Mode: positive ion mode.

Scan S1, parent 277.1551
277.154 [13] precursor; 249.161 [7] C14H21N2O2+ loss of CO; 204.139 [28] C13H18NO+ loss of C2H3NO2; 175.094 [5]; 171.115 [7]; 137.082 [8]; 136.076 [100] C8H10NO+; 121.066 [6] C8H9O+; 119.052 [4]; 114.043 [9]; 108.054 [5]; 107.049 [76] C7H7O+; 92.057 [4]; 91.055 [17] C7H7+; 86.097 [38] C5H12N+; 77.038 [5]
-> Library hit: Cyclo(Tyr-Leu); C15H20N2O3; [M+H]+; CC(C)CC1NC(=O)C(Cc2ccc(O)cc2)NC1=O. A positional isomer or stereoisomer could give the same spectrum. Belongs to Carboxylic acids and derivatives. Retention time: 4.3 min.

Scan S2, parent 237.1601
164.070 [27] C9H10NO2+ from *CCOC(=O)c1ccc(N)cc1; 121.045 [5]; 120.045 [100] C7H6NO+ from *C(=O)c1ccc(N)cc1; 100.113 [83] C6H14N+; 92.050 [26] C6H6N+
-> Neutral formula C13H20N2O2 ([M+H]+); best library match Procaine, SMILES CCN(CC)CCOC(=O)c1ccc(N)cc1. (Benzenoids > Benzene and substituted derivatives). Retention time: 4.3 min.

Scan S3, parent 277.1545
277.156 [11] precursor; 249.161 [11] C14H21N2O2+ loss of CO; 232.133 [3] C14H18NO2+ loss of CH3NO; 205.143 [4]; 204.138 [28] C13H18NO+ loss of C2H3NO2; 171.113 [15] C8H15N2O2+; 170.108 [2]; 137.080 [6]; 136.076 [100] C8H10NO+; 121.066 [3] C8H9O+; 119.050 [9] C8H7O+; 114.091 [5] C6H12NO+; 114.043 [6]; 108.053 [3]; 107.050 [67] C7H7O+; 105.045 [2]; 91.055 [27] C7H7+; 86.097 [27] C5H12N+
-> Neutral formula C15H20N2O3 ([M+H]+); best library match Cyclo(Tyr-Leu), SMILES CC(C)CC1NC(=O)C(Cc2ccc(O)cc2)NC1=O. Regioisomers cannot be ruled out by MS2. Class: Organic acids and derivatives / Carboxylic acids and derivatives. Retention time: 4.3 min.

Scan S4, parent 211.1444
211.144 [100] precursor; 196.094 [6]; 183.148 [15]; 154.074 [5]; 138.128 [12] C9H16N+ loss of C2H3NO2; 119.060 [32]; 114.091 [13] C6H12NO+ loss of C5H7NO; 105.045 [21] C6H5N2+; 98.061 [8] C5H8NO+; 95.050 [6] C6H7O+; 94.066 [16] C6H8N+; 86.097 [18] C5H12N+; 77.038 [6] C6H5+; 70.065 [55] C4H8N+
-> C11H19N2O2+; most likely C11H18N2O2 as [M+H]+. No structure assigned. Likely class: Carboxylic acids and derivatives. Retention time: 4.3 min.
Possible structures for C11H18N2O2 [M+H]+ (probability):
Cyclo(proline-leucine), CC(C)CC1NC(=O)C2CCCN2C1=O: 30%
something else: 70%

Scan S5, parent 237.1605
165.074 [3]; 164.070 [26]; 120.045 [100] C7H6NO+ from *C(=O)c1ccc(N)cc1; 100.112 [60] C6H14N+; 92.050 [13] C6H6N+
-> [M+H]+ of Procaine (C13H20N2O2); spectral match. CCN(CC)CCOC(=O)c1ccc(N)cc1. Retention time: 4.3 min.

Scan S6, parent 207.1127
161.111 [4]; 149.084 [4]; 148.076 [100] C9H10NO+ loss of C2H5NO; 131.072 [4]; 130.159 [14]; 130.066 [80] C9H8N+ loss of C2H7NO2; 130.035 [4]; 120.046 [4]; 118.066 [5] C8H8N+ loss of C3H7NO2; 114.056 [31] C5H8NO2+ loss of C6H7N; 106.066 [11] C7H8N+; 105.046 [4]; 103.056 [18] C8H7+; 94.068 [7]; 92.051 [6]; 91.055 [4]; 72.045 [7] C3H6NO+; 55.018 [5] C3H3O+
-> C11H15N2O2+; most likely C11H14N2O2 as [M+H]+. No structure assigned. Retention time: 4.3 min.
Possible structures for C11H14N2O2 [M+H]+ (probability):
N-Acetylkynuramine, CC(=O)NCCC(=O)c1ccccc1N: 45%
something else: 55%

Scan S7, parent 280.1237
280.123 [45] precursor; 262.119 [7]; 197.069 [10]; 196.065 [100] C7H10N5S+ loss of C5H8O; 179.038 [8] C7H7N4S+; 164.015 [10]; 148.062 [26] C6H6N5+; 140.070 [15] C5H8N4O+•; 130.068 [9]; 121.052 [6] C5H5N4+; 114.093 [8]; 110.037 [6]
-> C12H18N5OS+; most likely C12H17N5OS as [M+H]+. No structure assigned. Likely class: Imidazopyrimidines. Retention time: 4.4 min.

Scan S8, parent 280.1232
280.123 [63] precursor; 262.110 [4]; 197.067 [12]; 196.065 [100] C7H10N5S+ loss of C5H8O; 181.045 [2]; 179.039 [5] C7H7N4S+; 164.015 [8]; 148.063 [34] C6H6N5+; 146.008 [2]; 140.071 [6]; 123.067 [3]; 121.051 [3]; 114.092 [6] C6H12NO+; 107.037 [2]
-> C12H18N5OS+; most likely C12H17N5OS as [M+H]+. No structure assigned. Likely class: Imidazopyrimidines. Retention time: 4.4 min.

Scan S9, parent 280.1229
280.123 [77] precursor; 262.113 [7] C12H16N5S+ loss of H2O; 197.068 [7]; 196.066 [100] C7H10N5S+ loss of C5H8O; 179.040 [7] C7H7N4S+; 164.016 [12] C6H4N4S+•; 148.062 [28] C6H6N5+; 123.067 [4]; 121.051 [4]
-> C12H18N5OS+; most likely C12H17N5OS as [M+H]+. No structure assigned. Likely class: Imidazopyrimidines. Retention time: 4.4 min.

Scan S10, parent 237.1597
164.072 [38] C9H10NO2+ from *CCOC(=O)c1ccc(N)cc1; 163.086 [4]; 121.049 [7]; 120.045 [100] C7H6NO+ from *C(=O)c1ccc(N)cc1; 100.112 [66] C6H14N+; 92.051 [20] C6H6N+; 72.083 [4]
-> Procaine, C13H20N2O2, [M+H]+, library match (level 2). SMILES CCN(CC)CCOC(=O)c1ccc(N)cc1. Retention time: 4.4 min.

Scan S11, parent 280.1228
280.123 [92] precursor; 262.112 [12] C12H16N5S+ loss of H2O; 198.061 [2]; 197.068 [9]; 196.066 [100] C7H10N5S+ loss of C5H8O; 179.039 [11] C7H7N4S+; 164.015 [18] C6H4N4S+•; 148.062 [35] C6H6N5+; 123.067 [5] C5H7N4+; 121.051 [4] C5H5N4+
-> C12H18N5OS+; most likely C12H17N5OS as [M+H]+. No structure assigned. Likely class: Imidazopyrimidines. Retention time: 4.4 min.

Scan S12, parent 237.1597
237.163 [4] precursor; 164.070 [49]; 163.085 [4]; 159.068 [5]; 130.064 [4]; 121.049 [6]; 120.045 [100] C7H6NO+ from *C(=O)c1ccc(N)cc1; 110.060 [5]; 101.116 [7]; 100.112 [97] C6H14N+; 92.050 [14] C6H6N+
-> [M+H]+ of Procaine (C13H20N2O2); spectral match. CCN(CC)CCOC(=O)c1ccc(N)cc1. Retention time: 4.4 min.

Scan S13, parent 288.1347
211.145 [14]; 196.081 [4]; 195.077 [100] C9H11N2O3+ loss of C6H7N; 174.056 [5] C10H8NO2+; 153.066 [25] C7H9N2O2+; 146.062 [4]; 132.045 [12] C8H6NO+; 128.049 [2]; 126.077 [3]; 125.072 [72] C6H9N2O+; 120.044 [5] C7H6NO+; 118.066 [4]; 98.060 [2]; 70.066 [7] C4H8N+
-> Composition C15H18N3O3+; not identified further. Retention time: 4.4 min.

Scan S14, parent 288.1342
211.145 [4]; 196.080 [8]; 195.077 [100] C9H11N2O3+ loss of C6H7N; 174.055 [7] C10H8NO2+; 153.066 [21] C7H9N2O2+; 146.060 [4] C9H8NO+; 132.045 [8] C8H6NO+; 126.075 [4]; 125.072 [66] C6H9N2O+; 120.045 [6] C7H6NO+; 118.065 [2]; 70.065 [6] C4H8N+
-> Composition C15H18N3O3+; not identified further. Retention time: 4.4 min.

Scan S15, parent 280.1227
280.123 [86] precursor; 262.112 [10] C12H16N5S+ loss of H2O; 197.068 [8]; 196.066 [100] C7H10N5S+ loss of C5H8O; 179.039 [10] C7H7N4S+; 164.015 [19] C6H4N4S+•; 148.062 [41] C6H6N5+; 123.067 [4] C5H7N4+; 121.052 [3]; 107.035 [2]
-> C12H18N5OS+; most likely C12H17N5OS as [M+H]+. No structure assigned. Likely class: Imidazopyrimidines. Retention time: 4.4 min.

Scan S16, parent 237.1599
164.071 [21] C9H10NO2+ from *CCOC(=O)c1ccc(N)cc1; 162.082 [4]; 120.045 [100] C7H6NO+ from *C(=O)c1ccc(N)cc1; 100.112 [53] C6H14N+; 92.050 [17] C6H6N+; 72.081 [4] C4H10N+ from *N(CC)CC; 65.039 [3]
-> C13H20N2O2, seen as [M+H]+. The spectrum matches Procaine, CCN(CC)CCOC(=O)c1ccc(N)cc1 (MSI level 2). Compound class: Benzenoids > Benzene and substituted derivatives. Retention time: 4.5 min.

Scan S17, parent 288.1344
211.145 [2]; 196.080 [7]; 195.076 [100] C9H11N2O3+ loss of C6H7N; 174.055 [6] C10H8NO2+; 153.066 [13] C7H9N2O2+; 146.060 [5] C9H8NO+; 132.045 [6] C8H6NO+; 125.071 [52] C6H9N2O+; 120.045 [4] C7H6NO+; 118.065 [2]; 70.066 [5] C4H8N+
-> Composition C15H18N3O3+; not identified further. Retention time: 4.5 min.

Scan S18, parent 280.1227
280.123 [77] precursor; 262.112 [9] C12H16N5S+ loss of H2O; 197.067 [7]; 196.065 [100] C7H10N5S+ loss of C5H8O; 180.040 [2]; 179.040 [8] C7H7N4S+; 164.015 [11] C6H4N4S+•; 148.062 [31] C6H6N5+; 130.066 [4] C9H8N+; 123.066 [5] C5H7N4+; 121.051 [2]; 106.040 [2]; 79.022 [3]
-> C12H18N5OS+; most likely C12H17N5OS as [M+H]+. No structure assigned. Likely class: Imidazopyrimidines. Retention time: 4.5 min.

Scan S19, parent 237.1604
237.159 [5] precursor; 165.075 [6]; 164.071 [35] C9H10NO2+ from *CCOC(=O)c1ccc(N)cc1; 121.047 [4]; 120.044 [100] C7H6NO+ from *C(=O)c1ccc(N)cc1; 100.112 [64] C6H14N+; 92.050 [16] C6H6N+; 72.081 [4] C4H10N+ from *N(CC)CC
-> [M+H]+, C13H20N2O2, CCN(CC)CCOC(=O)c1ccc(N)cc1, Procaine [level 2]. Retention time: 4.5 min.

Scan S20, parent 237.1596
164.071 [38] C9H10NO2+ from *CCOC(=O)c1ccc(N)cc1; 121.046 [5]; 120.045 [100] C7H6NO+ from *C(=O)c1ccc(N)cc1; 110.060 [6]; 101.114 [4]; 100.113 [82] C6H14N+; 92.050 [22] C6H6N+
-> [M+H]+, C13H20N2O2, CCN(CC)CCOC(=O)c1ccc(N)cc1, Procaine [level 2]. Compound class: Benzenoids > Benzene and substituted derivatives. Retention time: 4.5 min.

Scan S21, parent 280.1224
280.122 [77] precursor; 262.112 [7] C12H16N5S+ loss of H2O; 245.086 [3]; 197.066 [3]; 196.065 [100] C7H10N5S+ loss of C5H8O; 181.046 [3]; 180.039 [10]; 179.041 [7]; 176.070 [4]; 164.015 [12] C6H4N4S+•; 152.045 [5]; 148.062 [19] C6H6N5+; 133.052 [3]; 130.065 [8] C9H8N+; 123.066 [4] C5H7N4+; 122.061 [3]; 106.040 [3]; 82.036 [2]
-> C12H18N5OS+; most likely C12H17N5OS as [M+H]+. No structure assigned. Likely class: Imidazopyrimidines. Retention time: 4.5 min.

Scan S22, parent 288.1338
288.136 [4] precursor; 230.069 [4]; 212.144 [4]; 211.143 [29]; 196.081 [4]; 195.076 [100] C9H11N2O3+ loss of C6H7N; 174.053 [9]; 153.066 [10] C7H9N2O2+; 130.065 [14] C9H8N+; 125.071 [73] C6H9N2O+; 120.043 [5]; 118.066 [7] C8H8N+; 92.050 [4]; 70.066 [12] C4H8N+
-> Composition C15H18N3O3+; not identified further. Retention time: 4.5 min.

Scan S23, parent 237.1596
165.074 [3]; 164.070 [35]; 121.050 [4]; 120.045 [100] C7H6NO+ from *C(=O)c1ccc(N)cc1; 101.115 [6]; 100.112 [88] C6H14N+; 92.050 [20] C6H6N+
-> Neutral formula C13H20N2O2 ([M+H]+); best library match Procaine, SMILES C(COC(=O)c1ccc(N)cc1)N(CC)CC. Retention time: 4.5 min.

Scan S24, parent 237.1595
164.071 [30] C9H10NO2+ from *CCOC(=O)c1ccc(N)cc1; 121.049 [5]; 120.045 [100] C7H6NO+ from *C(=O)c1ccc(N)cc1; 110.061 [3]; 101.116 [5]; 100.112 [71] C6H14N+; 92.049 [17] C6H6N+
-> Putatively Procaine (C13H20N2O2, [M+H]+): CCN(CC)CCOC(=O)c1ccc(N)cc1. (Benzene and substituted derivatives). Retention time: 4.5 min.

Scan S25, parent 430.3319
430.332 [100] precursor; 352.984 [2]; 299.134 [2]; 298.134 [3]; 186.081 [2]; 98.097 [10] C6H12N+
-> Composition C27H44NO3+; not identified further. Retention time: 4.5 min.

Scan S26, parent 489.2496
246.132 [15]; 245.129 [100] C14H17N2O2+; 217.134 [4] C13H17N2O+; 154.074 [7]; 120.081 [11] C8H10N+; 70.066 [2]
-> Composition C28H33N4O4+; not identified further. Likely class: Carboxylic acids and derivatives. Retention time: 4.6 min.

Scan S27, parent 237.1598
165.074 [5]; 164.071 [33] C9H10NO2+ from *CCOC(=O)c1ccc(N)cc1; 121.049 [4]; 120.045 [100] C7H6NO+ from *C(=O)c1ccc(N)cc1; 110.061 [5]; 100.113 [58] C6H14N+; 92.051 [7] C6H6N+
-> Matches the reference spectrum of Procaine. Formula C13H20N2O2, ion [M+H]+, structure CCN(CC)CCOC(=O)c1ccc(N)cc1. (Benzenoids > Benzene and substituted derivatives). Retention time: 4.6 min.

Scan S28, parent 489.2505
246.132 [20]; 245.129 [100] C14H17N2O2+; 217.134 [7] C13H17N2O+; 154.074 [11] C7H10N2O2+•; 120.081 [15] C8H10N+
-> Composition C28H33N4O4+; not identified further. Likely class: Carboxylic acids and derivatives. Retention time: 4.6 min.

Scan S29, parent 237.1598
237.160 [4] precursor; 165.075 [4]; 164.071 [27] C9H10NO2+ from *CCOC(=O)c1ccc(N)cc1; 121.050 [7]; 120.045 [100] C7H6NO+ from *C(=O)c1ccc(N)cc1; 100.112 [71] C6H14N+; 92.049 [23] C6H6N+; 65.039 [4]
-> Putatively Procaine (C13H20N2O2, [M+H]+): CCN(CC)CCOC(=O)c1ccc(N)cc1. Retention time: 4.6 min.

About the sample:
Sample origin: Streptomyces sp. BRA-346
Acquired on: ESI-qQTOF Impact II
Treatment: no elicitor (control)
Medium: A1 medium
Study: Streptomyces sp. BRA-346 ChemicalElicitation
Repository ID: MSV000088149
